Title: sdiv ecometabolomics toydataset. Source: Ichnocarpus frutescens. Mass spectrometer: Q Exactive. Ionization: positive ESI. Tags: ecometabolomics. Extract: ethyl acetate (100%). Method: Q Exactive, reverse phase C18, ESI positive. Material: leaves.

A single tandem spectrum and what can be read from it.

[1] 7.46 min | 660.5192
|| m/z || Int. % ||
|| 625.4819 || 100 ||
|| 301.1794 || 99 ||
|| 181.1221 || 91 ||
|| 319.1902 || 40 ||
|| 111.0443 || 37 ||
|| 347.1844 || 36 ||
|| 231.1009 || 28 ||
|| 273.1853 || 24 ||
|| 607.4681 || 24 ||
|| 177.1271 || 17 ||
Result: Ion formula C38H71NNaO6+; adduct and structure open. Another ion of the same compound would help confirm this.
